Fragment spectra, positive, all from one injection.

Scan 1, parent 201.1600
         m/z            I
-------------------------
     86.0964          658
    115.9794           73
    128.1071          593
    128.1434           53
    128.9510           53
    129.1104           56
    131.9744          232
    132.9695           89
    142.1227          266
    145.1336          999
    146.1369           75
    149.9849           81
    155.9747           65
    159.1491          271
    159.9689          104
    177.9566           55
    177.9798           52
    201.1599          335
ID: Tentatively CCC(=O)NCCCCCNC(C)=O or a related isomer (C10H20N2O2, [M+H]+). This structure is predicted, not taken from a compound database. Class: Carboxylic acids and derivatives. Retention 81 s.
Candidates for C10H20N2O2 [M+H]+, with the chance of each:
CCC(=O)NCCCCCNC(C)=O (in silico) (93%)
other (7%)
Peak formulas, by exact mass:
m/z 86.0964 C5H12N+ loss of C5H9NO2
m/z 128.1071 C7H14NO+ loss of C3H7NO
m/z 128.1434 C8H18N+ loss of C2H3NO2
m/z 142.1227 C8H16NO+ loss of C2H5NO
m/z 145.1336 C7H17N2O+ loss of C3H4O
m/z 159.1491 C8H19N2O+ loss of C2H2O
m/z 201.1599 precursor

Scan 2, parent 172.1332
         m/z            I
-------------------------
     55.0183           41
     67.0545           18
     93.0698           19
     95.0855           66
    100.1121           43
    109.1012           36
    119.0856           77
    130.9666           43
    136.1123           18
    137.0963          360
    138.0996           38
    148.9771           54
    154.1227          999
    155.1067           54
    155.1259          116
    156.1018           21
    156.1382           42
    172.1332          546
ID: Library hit: gabapentin; C9H17NO2; [M+H]+; NCC1(CC(=O)O)CCCCC1. Retention 90 s.
Peak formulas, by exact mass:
m/z 55.0183 C3H3O+ loss of C6H15NO
m/z 67.0545 C5H7+ loss of C4H11NO2
m/z 93.0698 C7H9+ loss of C2H9NO2
m/z 95.0855 C7H11+ loss of C2H7NO2
m/z 109.1012 C8H13+ loss of CH5NO2
m/z 119.0856 C9H11+ loss of 2 H2O + NH3
m/z 136.1123 C9H14N+ loss of 2 H2O
m/z 137.0963 C9H13O+ loss of H2O + NH3
m/z 154.1227 C9H16NO+ loss of H2O
m/z 155.1067 C9H15O2+ loss of NH3
m/z 172.1332 precursor

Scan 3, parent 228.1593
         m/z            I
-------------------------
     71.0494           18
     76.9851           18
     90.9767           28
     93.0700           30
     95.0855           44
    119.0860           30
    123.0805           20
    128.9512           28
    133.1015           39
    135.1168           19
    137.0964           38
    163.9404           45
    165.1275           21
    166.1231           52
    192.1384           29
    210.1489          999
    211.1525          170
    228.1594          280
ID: Ion C12H22NO3+, likely [M+H]+ of C12H21NO3; structure open. Retention 106 s.
Peak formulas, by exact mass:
m/z 95.0855 C7H11+ loss of C5H11NO3
m/z 166.1231 C10H16NO+ loss of C2H6O2
m/z 210.1489 C12H20NO2+ loss of H2O
m/z 228.1594 precursor

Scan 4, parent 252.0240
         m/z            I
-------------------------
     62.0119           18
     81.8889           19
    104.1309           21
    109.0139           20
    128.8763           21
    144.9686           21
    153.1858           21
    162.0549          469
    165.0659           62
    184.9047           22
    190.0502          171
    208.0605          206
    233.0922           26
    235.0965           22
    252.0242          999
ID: No annotation. Retention 115 s.

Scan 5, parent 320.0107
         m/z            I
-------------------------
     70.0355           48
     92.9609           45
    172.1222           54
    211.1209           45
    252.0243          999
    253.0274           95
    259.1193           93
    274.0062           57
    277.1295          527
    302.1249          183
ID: Unknown. Retention 119 s.

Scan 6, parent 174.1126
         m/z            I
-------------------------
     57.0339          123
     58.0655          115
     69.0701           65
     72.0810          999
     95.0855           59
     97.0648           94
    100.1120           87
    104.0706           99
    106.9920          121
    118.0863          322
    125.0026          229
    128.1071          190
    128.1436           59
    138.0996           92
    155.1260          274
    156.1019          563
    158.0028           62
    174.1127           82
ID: Ion C8H16NO3+, likely [M+H]+ of C8H15NO3; structure open. Class: Carboxylic acids and derivatives. Retention 123 s.
Candidates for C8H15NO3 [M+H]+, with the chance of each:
3-methyl-2-(propanoylamino)butanoic acid, CCC(=O)NC(C(=O)O)C(C)C (30%)
2-(propanoylamino)pentanoic acid, CCCC(NC(=O)CC)C(=O)O (8%)
other (62%)
Peak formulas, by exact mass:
m/z 57.0339 C3H5O+ loss of C5H11NO2
m/z 58.0655 C3H8N+ loss of C5H8O3
m/z 69.0701 C5H9+ loss of C3H7NO3
m/z 72.0810 C4H10N+ loss of C4H6O3
m/z 95.0855 C7H11+ loss of CH5NO3
m/z 97.0648 C6H9O+ loss of C2H7NO2
m/z 100.1120 C6H14N+ loss of C2H2O3
m/z 104.0706 C4H10NO2+ loss of C4H6O
m/z 118.0863 C5H12NO2+ loss of C3H4O
m/z 128.1071 C7H14NO+ loss of CH2O2
m/z 156.1019 C8H14NO2+ loss of H2O
m/z 174.1127 precursor

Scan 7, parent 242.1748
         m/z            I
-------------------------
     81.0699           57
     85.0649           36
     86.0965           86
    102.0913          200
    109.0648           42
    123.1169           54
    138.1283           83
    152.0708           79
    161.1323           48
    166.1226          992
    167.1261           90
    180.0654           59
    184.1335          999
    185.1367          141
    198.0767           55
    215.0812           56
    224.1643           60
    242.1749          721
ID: Ion C13H24NO3+, likely [M+H]+ of C13H23NO3; structure open. Retention 123 s.
Peak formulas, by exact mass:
m/z 81.0699 C6H9+ loss of C7H15NO3
m/z 86.0965 C5H12N+ loss of C8H12O3
m/z 102.0913 C5H12NO+ loss of C8H12O2
m/z 109.0648 C7H9O+ loss of C6H15NO2
m/z 123.1169 C9H15+ loss of C4H9NO3
m/z 138.1283 C9H16N+ loss of C4H8O3
m/z 161.1323 C12H17+ loss of CH7NO3
m/z 166.1226 C10H16NO+ loss of C3H8O2
m/z 184.1335 C10H18NO2+ loss of C3H6O
m/z 224.1643 C13H22NO2+ loss of H2O
m/z 242.1749 precursor

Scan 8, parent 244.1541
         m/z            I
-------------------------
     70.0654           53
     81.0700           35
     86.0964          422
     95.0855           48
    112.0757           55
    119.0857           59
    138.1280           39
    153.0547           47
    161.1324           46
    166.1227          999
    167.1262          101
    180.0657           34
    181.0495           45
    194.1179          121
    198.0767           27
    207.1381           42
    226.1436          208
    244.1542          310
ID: Ion formula C12H22NO4+; adduct and structure open. Retention 125 s.
Peak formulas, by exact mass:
m/z 70.0654 C4H8N+ loss of C8H14O4
m/z 86.0964 C5H12N+ loss of C7H10O4
m/z 95.0855 C7H11+ loss of C5H11NO4
m/z 112.0757 C6H10NO+ loss of C6H12O3
m/z 119.0857 C9H11+ loss of C3H11NO4
m/z 166.1227 C10H16NO+ loss of C2H6O3
m/z 194.1179 C11H16NO2+ loss of CH6O2
m/z 226.1436 C12H20NO3+ loss of H2O
m/z 244.1542 precursor

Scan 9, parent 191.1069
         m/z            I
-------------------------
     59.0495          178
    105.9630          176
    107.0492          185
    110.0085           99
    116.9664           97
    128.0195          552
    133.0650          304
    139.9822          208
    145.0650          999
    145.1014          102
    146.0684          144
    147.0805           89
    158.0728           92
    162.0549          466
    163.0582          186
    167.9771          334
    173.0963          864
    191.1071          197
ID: Ion formula C12H15O2+; adduct and structure open. Retention 125 s.
Peak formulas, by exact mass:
m/z 59.0495 C3H7O+ loss of C9H8O
m/z 107.0492 C7H7O+ loss of C5H8O
m/z 133.0650 C9H9O+ loss of C3H6O
m/z 145.0650 C10H9O+ loss of C2H6O
m/z 145.1014 C11H13+ loss of CH2O2
m/z 147.0805 C10H11O+ loss of C2H4O
m/z 173.0963 C12H13O+ loss of H2O
m/z 191.1071 precursor

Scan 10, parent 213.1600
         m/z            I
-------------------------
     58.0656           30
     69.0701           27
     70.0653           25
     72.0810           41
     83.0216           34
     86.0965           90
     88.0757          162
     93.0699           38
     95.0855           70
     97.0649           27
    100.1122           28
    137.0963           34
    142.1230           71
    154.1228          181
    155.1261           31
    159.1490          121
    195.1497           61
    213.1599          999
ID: Ion formula C11H21N2O2+; adduct and structure open. Retention 130 s.
Peak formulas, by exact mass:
m/z 58.0656 C3H8N+ loss of C8H13NO2
m/z 69.0701 C5H9+ loss of C6H12N2O2
m/z 70.0653 C4H8N+ loss of C7H13NO2
m/z 72.0810 C4H10N+ loss of C7H11NO2
m/z 86.0965 C5H12N+ loss of C6H9NO2
m/z 88.0757 C4H10NO+ loss of C7H11NO
m/z 93.0699 C7H9+ loss of C4H12N2O2
m/z 95.0855 C7H11+ loss of C4H10N2O2
m/z 97.0649 C6H9O+ loss of C5H12N2O
m/z 100.1122 C6H14N+ loss of C5H7NO2
m/z 137.0963 C9H13O+ loss of C2H8N2O
m/z 142.1230 C8H16NO+ loss of C3H5NO
m/z 154.1228 C9H16NO+ loss of C2H5NO
m/z 159.1490 C8H19N2O+ loss of C3H2O
m/z 195.1497 C11H19N2O+ loss of H2O
m/z 213.1599 precursor

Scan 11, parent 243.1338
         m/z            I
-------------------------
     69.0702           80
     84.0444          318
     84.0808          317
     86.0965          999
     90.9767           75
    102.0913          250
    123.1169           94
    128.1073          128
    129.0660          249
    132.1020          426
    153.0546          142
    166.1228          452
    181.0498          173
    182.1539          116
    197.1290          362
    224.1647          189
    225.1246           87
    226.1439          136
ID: Ion formula C11H19N2O4+; adduct and structure open. Class: Carboxylic acids and derivatives. Retention 131 s.
Candidates, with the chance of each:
Pyroglutamylleucine, CC(C)CC(NC(=O)C1CCC(=O)N1)C(=O)O as [M+H]+ (22%)
CC(C)CC1NC(=O)C(CCC(=O)O)NC1=O as [M+H]+ (11%)
Glu-Leu, CC(C)CC(NC(=O)C(N)CCC(=O)O)C(=O)O as [M+H-H2O]+ (6%)
PyroglutamylIsoleucine, CCC(C)C(NC(=O)C1CCC(=O)N1)C(=O)O as [M+H]+ (4%)
other (57%)
Peak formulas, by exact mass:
m/z 69.0702 C5H9+ loss of C6H10N2O4
m/z 84.0444 C4H6NO+ loss of C7H13NO3
m/z 84.0808 C5H10N+ loss of C6H9NO4
m/z 86.0965 C5H12N+ loss of C6H7NO4
m/z 102.0913 C5H12NO+ loss of C6H7NO3
m/z 123.1169 C9H15+ loss of C2H4N2O4
m/z 128.1073 C7H14NO+ loss of C4H5NO3
m/z 129.0660 C5H9N2O2+ loss of C6H10O2
m/z 132.1020 C6H14NO2+ loss of C5H5NO2
m/z 153.0546 C8H9O3+ loss of C3H10N2O
m/z 166.1228 C10H16NO+ loss of CH3NO3
m/z 197.1290 C10H17N2O2+ loss of CH2O2

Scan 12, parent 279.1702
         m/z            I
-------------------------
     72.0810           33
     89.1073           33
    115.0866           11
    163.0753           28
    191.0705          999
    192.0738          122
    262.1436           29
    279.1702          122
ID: Ion C15H23N2O3+, likely [M+H]+ of C15H22N2O3; structure open. Class: Cinnamic acids and derivatives. Retention 133 s.
Candidates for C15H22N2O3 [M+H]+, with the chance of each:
N-(4-aminobutyl)-3-(3,4-dimethoxyphenyl)prop-2-enamide, COc1ccc(C=CC(=O)NCCCCN)cc1OC (in silico) (18%)
other (82%)
Peak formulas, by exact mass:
m/z 191.0705 C11H11O3+ loss of C4H12N2
m/z 279.1702 precursor

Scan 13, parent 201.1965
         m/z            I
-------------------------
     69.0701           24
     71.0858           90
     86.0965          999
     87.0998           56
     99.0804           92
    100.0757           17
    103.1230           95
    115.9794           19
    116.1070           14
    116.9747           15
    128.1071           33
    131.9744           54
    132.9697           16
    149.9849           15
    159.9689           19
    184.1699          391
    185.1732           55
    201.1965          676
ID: [M+H]+ of C11H24N2O; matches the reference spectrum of CCCCCC(=O)NCCCCCN. Retention 134 s.
Peak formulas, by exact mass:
m/z 69.0701 C5H9+ loss of C6H16N2O
m/z 71.0858 C5H11+ (piece *CCCCC)
m/z 86.0965 C5H12N+ (piece *CCCCCN)
m/z 99.0804 C6H11O+ (piece *C(=O)CCCCC)
m/z 103.1230 C5H15N2+ (piece *NCCCCCN)
m/z 116.1070 C6H14NO+ (piece *NC(=O)CCCCC)
m/z 128.1071 C7H14NO+ (piece *CNC(=O)CCCCC)
m/z 184.1699 C11H22NO+ loss of NH3
m/z 201.1965 precursor

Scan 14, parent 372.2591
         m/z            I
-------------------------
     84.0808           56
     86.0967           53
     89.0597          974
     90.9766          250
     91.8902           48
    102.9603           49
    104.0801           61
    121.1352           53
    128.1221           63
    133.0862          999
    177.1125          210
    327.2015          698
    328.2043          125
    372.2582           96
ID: Ion C16H38NO8+, likely [M+NH4]+ of C16H34O8; structure open. Class: Organooxygen compounds. Retention 135 s.
Candidates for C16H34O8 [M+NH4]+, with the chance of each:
CCOCCOCCOCCOCCOCCOCCOCCO (20%)
other (80%)
Peak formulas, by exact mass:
m/z 89.0597 C4H9O2+
m/z 133.0862 C6H13O3+
m/z 177.1125 C8H17O4+ loss of C8H21NO4
m/z 327.2015 C14H31O8+ loss of C2H7N
m/z 372.2582 precursor

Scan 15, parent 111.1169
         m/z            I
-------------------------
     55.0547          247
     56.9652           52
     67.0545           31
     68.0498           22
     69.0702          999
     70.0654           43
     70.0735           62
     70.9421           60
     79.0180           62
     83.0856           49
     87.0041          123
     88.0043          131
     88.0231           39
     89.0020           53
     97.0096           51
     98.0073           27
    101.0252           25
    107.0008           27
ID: Ion formula C8H15+; adduct and structure open. Retention 135 s.
Peak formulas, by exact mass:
m/z 55.0547 C4H7+ loss of C4H8
m/z 69.0702 C5H9+ loss of C3H6
m/z 83.0856 C6H11+ loss of C2H4

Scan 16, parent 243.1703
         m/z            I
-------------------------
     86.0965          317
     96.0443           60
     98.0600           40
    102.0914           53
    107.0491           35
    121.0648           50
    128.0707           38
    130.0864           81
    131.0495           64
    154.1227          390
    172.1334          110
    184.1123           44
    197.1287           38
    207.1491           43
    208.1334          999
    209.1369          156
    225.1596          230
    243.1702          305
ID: Ion formula C12H23N2O3+; adduct and structure open. Retention 138 s.
Peak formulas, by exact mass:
m/z 86.0965 C5H12N+ loss of C7H11NO3
m/z 96.0443 C5H6NO+ loss of C7H17NO2
m/z 98.0600 C5H8NO+ loss of C7H15NO2
m/z 102.0914 C5H12NO+ loss of C7H11NO2
m/z 121.0648 C8H9O+ loss of C4H14N2O2
m/z 130.0864 C6H12NO2+ loss of C6H11NO
m/z 131.0495 C9H7O+ loss of C3H16N2O2
m/z 154.1227 C9H16NO+ loss of C3H7NO2
m/z 172.1334 C9H18NO2+ loss of C3H5NO
m/z 207.1491 C12H19N2O+ loss of 2 H2O
m/z 208.1334 C12H18NO2+ loss of H2O + NH3
m/z 225.1596 C12H21N2O2+ loss of H2O
m/z 243.1702 precursor

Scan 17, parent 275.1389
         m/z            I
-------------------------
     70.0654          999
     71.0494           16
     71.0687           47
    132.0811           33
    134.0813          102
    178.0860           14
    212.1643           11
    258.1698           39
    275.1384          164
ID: Ion C15H19N2O3+, likely [M+H]+ of C15H18N2O3; structure open. Class: Carboxylic acids and derivatives. Retention 138 s.
Candidates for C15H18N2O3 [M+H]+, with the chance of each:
O=C(O)C1Cc2ccccc2CN1C(=O)C1CCCN1 (32%)
O=C(NC1(C(=O)O)Cc2ccccc2C1)C1CCCN1 (in silico) (5%)
O=C(O)C1c2ccccc2CCN1C(=O)C1CCCN1 (4%)
other (59%)
Peak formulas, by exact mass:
m/z 70.0654 C4H8N+
m/z 134.0813 C5H12NO3+ loss of C10H7N
m/z 275.1384 precursor

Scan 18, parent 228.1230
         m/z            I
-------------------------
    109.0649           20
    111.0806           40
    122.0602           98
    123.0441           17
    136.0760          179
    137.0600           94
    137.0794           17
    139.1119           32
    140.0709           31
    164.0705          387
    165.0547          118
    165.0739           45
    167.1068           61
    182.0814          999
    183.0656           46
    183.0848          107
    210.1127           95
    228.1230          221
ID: Ion formula C11H18NO4+; adduct and structure open. Retention 140 s.
Peak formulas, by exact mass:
m/z 111.0806 C7H11O+ loss of C4H7NO3
m/z 122.0602 C7H8NO+ loss of C4H10O3
m/z 136.0760 C8H10NO+ loss of C3H8O3
m/z 137.0600 C8H9O2+ loss of C3H9NO2
m/z 164.0705 C9H10NO2+ loss of C2H8O2
m/z 165.0547 C9H9O3+ loss of C2H9NO
m/z 167.1068 C10H15O2+ loss of CH3NO2
m/z 182.0814 C9H12NO3+ loss of C2H6O
m/z 183.0656 C9H11O4+ loss of C2H7N
m/z 210.1127 C11H16NO3+ loss of H2O
m/z 228.1230 precursor

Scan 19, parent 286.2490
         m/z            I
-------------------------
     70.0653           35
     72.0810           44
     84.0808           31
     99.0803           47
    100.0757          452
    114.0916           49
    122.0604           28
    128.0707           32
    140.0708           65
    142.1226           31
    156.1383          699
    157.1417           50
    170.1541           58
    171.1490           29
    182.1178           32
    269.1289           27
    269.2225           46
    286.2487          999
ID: Ion C15H32N3O2+, likely [M+H]+ of C15H31N3O2; structure open. Retention 141 s.
Candidates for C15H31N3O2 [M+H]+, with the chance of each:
CCCCCC(=O)NCCCCNCCCNC(C)=O (in silico) (9%)
CC(=O)NCCCCNCCCNC(=O)C(C)C(C)C (in silico) (4%)
CCCCCC(=O)NCCCNCCCCNC(C)=O (in silico) (4%)
CC(=O)NCCCNCCCCNC(=O)C(C)C(C)C (in silico) (3%)
other (80%)
Peak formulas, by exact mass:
m/z 70.0653 C4H8N+
m/z 72.0810 C4H10N+
m/z 84.0808 C5H10N+
m/z 99.0803 C6H11O+ loss of C9H21N3O
m/z 100.0757 C5H10NO+ loss of C10H22N2O
m/z 114.0916 C6H12NO+ loss of C9H20N2O
m/z 122.0604 C7H8NO+ loss of C8H24N2O
m/z 128.0707 C6H10NO2+ loss of C9H22N2
m/z 140.0708 C7H10NO2+ loss of C8H22N2
m/z 142.1226 C8H16NO+ loss of C7H16N2O
m/z 156.1383 C9H18NO+ loss of C6H14N2O
m/z 170.1541 C10H20NO+ loss of C5H12N2O
m/z 171.1490 C9H19N2O+ loss of C6H13NO
m/z 269.2225 C15H29N2O2+ loss of NH3
m/z 286.2487 precursor

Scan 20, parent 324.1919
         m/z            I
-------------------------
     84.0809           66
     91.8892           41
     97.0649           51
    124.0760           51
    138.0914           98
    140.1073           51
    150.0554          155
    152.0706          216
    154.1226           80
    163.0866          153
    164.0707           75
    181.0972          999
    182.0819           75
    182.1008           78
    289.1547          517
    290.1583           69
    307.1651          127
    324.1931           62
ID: Ion formula C16H26N3O4+; adduct and structure open. Retention 142 s.
Peak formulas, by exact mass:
m/z 84.0809 C5H10N+
m/z 97.0649 C6H9O+
m/z 124.0760 C7H10NO+
m/z 138.0914 C8H12NO+ loss of C8H14N2O3
m/z 140.1073 C8H14NO+ loss of C8H12N2O3
m/z 150.0554 C8H8NO2+ loss of C8H18N2O2
m/z 152.0706 C8H10NO2+ loss of C8H16N2O2
m/z 154.1226 C9H16NO+ loss of C7H10N2O3
m/z 163.0866 C9H11N2O+ loss of C7H15NO3
m/z 164.0707 C9H10NO2+ loss of C7H16N2O2
m/z 181.0972 C9H13N2O2+ loss of C7H13NO2
m/z 182.0819 C9H12NO3+ loss of C7H14N2O
m/z 289.1547 C16H21N2O3+ loss of H2O + NH3
m/z 307.1651 C16H23N2O4+ loss of NH3
m/z 324.1931 precursor

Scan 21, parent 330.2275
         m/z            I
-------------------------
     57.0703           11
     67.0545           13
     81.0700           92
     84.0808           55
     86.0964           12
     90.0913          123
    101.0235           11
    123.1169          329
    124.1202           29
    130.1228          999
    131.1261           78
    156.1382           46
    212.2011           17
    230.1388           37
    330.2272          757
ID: Ion C17H32NO5+, likely [M+H]+ of C17H31NO5; structure open. Retention 142 s.
Peak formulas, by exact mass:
m/z 81.0700 C6H9+
m/z 84.0808 C5H10N+
m/z 90.0913 C4H12NO+
m/z 123.1169 C9H15+
m/z 130.1228 C7H16NO+
m/z 156.1382 C9H18NO+ loss of C8H14O4
m/z 330.2272 precursor

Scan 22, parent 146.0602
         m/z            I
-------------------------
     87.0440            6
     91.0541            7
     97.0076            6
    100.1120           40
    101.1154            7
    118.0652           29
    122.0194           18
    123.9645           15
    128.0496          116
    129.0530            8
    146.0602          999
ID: Ion formula C9H8NO+; adduct and structure open. Retention 144 s.
Peak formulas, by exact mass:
m/z 91.0541 C7H7+ loss of C2HNO
m/z 118.0652 C8H8N+ loss of CO
m/z 128.0496 C9H6N+ loss of H2O
m/z 146.0602 precursor

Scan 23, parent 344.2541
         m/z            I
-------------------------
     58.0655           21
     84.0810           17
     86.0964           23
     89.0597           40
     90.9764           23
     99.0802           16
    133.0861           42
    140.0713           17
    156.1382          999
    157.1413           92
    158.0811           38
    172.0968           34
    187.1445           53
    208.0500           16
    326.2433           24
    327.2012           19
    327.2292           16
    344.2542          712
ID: Ion C17H34N3O4+, likely [M+H]+ of C17H33N3O4; structure open. Retention 147 s.
Peak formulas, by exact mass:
m/z 156.1382 C9H18NO+ loss of C8H16N2O3
m/z 187.1445 C9H19N2O2+ loss of C8H15NO2
m/z 344.2542 precursor

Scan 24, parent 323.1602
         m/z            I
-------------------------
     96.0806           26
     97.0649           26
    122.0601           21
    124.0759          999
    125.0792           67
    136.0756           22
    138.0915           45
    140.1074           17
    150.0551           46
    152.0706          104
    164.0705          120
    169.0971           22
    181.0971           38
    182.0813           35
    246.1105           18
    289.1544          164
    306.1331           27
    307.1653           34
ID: Ion formula probably C16H23N2O5+. Retention 147 s.
Peak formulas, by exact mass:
m/z 124.0759 C7H10NO+ loss of C9H13NO4
m/z 138.0915 C8H12NO+ loss of C8H11NO4
m/z 150.0551 C8H8NO2+ loss of C8H15NO3
m/z 152.0706 C8H10NO2+ loss of C8H13NO3
m/z 164.0705 C9H10NO2+ loss of C7H13NO3

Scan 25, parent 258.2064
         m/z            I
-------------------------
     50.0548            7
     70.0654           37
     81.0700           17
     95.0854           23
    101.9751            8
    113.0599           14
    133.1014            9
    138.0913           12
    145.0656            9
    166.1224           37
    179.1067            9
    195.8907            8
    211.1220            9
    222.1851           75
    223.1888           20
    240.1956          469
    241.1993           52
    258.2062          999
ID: Ion C14H28NO3+, likely [M+H]+ of C14H27NO3; structure open. Retention 151 s.
Candidates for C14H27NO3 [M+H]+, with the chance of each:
CC1NC(CCCCCCCC(=O)O)CCC1O (21%)
other (79%)
Peak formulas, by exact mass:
m/z 70.0654 C4H8N+ loss of C10H20O3
m/z 95.0854 C7H11+ loss of C7H17NO3
m/z 222.1851 C14H24NO+ loss of 2 H2O
m/z 240.1956 C14H26NO2+ loss of H2O
m/z 258.2062 precursor

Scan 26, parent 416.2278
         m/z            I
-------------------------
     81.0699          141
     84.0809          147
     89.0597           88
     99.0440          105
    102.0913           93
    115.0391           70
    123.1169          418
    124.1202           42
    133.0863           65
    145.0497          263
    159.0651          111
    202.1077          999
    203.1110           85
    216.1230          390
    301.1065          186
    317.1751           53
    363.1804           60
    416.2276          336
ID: Ion C20H34NO8+, likely [M+H]+ of C20H33NO8; structure open. Retention 152 s.
Peak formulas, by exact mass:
m/z 81.0699 C6H9+
m/z 84.0809 C5H10N+
m/z 89.0597 C4H9O2+
m/z 99.0440 C5H7O2+
m/z 102.0913 C5H12NO+
m/z 115.0391 C5H7O3+
m/z 123.1169 C9H15+
m/z 133.0863 C6H13O3+
m/z 145.0497 C6H9O4+
m/z 159.0651 C7H11O4+
m/z 202.1077 C9H16NO4+
m/z 216.1230 C10H18NO4+
m/z 317.1751 C19H25O4+ loss of CH9NO4
m/z 363.1804 C20H27O6+ loss of 2 H2O + NH3
m/z 416.2276 precursor

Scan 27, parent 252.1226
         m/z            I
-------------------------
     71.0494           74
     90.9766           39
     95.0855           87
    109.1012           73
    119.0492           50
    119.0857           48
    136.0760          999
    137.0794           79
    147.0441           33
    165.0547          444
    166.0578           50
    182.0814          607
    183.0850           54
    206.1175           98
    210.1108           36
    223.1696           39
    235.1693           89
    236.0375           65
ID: Formula C13H17NO4, ion [M+H]+. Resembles Tyr-C4:0 (CCCC(=O)NC(Cc1ccc(O)cc1)C(=O)O) but not peak for peak; possibly an isomer. Retention 153 s.
Peak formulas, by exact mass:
m/z 71.0494 C4H7O+ loss of C9H11NO3
m/z 119.0492 C8H7O+ loss of C5H11NO3
m/z 136.0760 C8H10NO+ loss of C5H8O3
m/z 147.0441 C9H7O2+ loss of C4H11NO2
m/z 165.0547 C9H9O3+ loss of C4H9NO
m/z 182.0814 C9H12NO3+ loss of C4H6O
m/z 206.1175 C12H16NO2+ loss of CH2O2

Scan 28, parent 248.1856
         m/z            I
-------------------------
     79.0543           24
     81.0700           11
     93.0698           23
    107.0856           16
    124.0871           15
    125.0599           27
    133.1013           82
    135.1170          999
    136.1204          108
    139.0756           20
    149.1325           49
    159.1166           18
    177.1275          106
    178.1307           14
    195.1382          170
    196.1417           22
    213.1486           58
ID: Ion formula C12H26NO4+; adduct and structure open. Retention 154 s.
Peak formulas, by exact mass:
m/z 133.1013 C10H13+ loss of C2H13NO4
m/z 135.1170 C10H15+ loss of C2H11NO4
m/z 149.1325 C11H17+ loss of CH9NO4
m/z 177.1275 C12H17O+ loss of H9NO3
m/z 195.1382 C12H19O2+ loss of 2 H2O + NH3
m/z 213.1486 C12H21O3+ loss of H2O + NH3

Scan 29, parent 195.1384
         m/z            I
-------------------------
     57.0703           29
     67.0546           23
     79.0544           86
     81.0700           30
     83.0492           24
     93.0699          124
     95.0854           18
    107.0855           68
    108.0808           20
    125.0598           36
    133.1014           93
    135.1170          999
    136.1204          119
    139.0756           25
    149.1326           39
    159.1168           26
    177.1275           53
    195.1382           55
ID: Ion formula C12H19O2+; adduct and structure open. Retention 155 s.
Peak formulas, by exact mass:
m/z 79.0544 C6H7+ loss of C6H12O2
m/z 93.0699 C7H9+ loss of C5H10O2
m/z 107.0855 C8H11+ loss of C4H8O2
m/z 133.1014 C10H13+ loss of C2H6O2
m/z 135.1170 C10H15+ loss of C2H4O2
m/z 177.1275 C12H17O+ loss of H2O
m/z 195.1382 precursor

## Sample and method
Organism or sample type: Homo sapiens
Mass spectrometer: Q Exactive
Preparation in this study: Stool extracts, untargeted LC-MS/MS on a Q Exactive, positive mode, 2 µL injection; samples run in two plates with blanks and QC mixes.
Sample metadata: clinical group: schizophrenia; material: stool; method: positive mode, Q Exactive
Dataset: Schizophrenia and aging study
Accession: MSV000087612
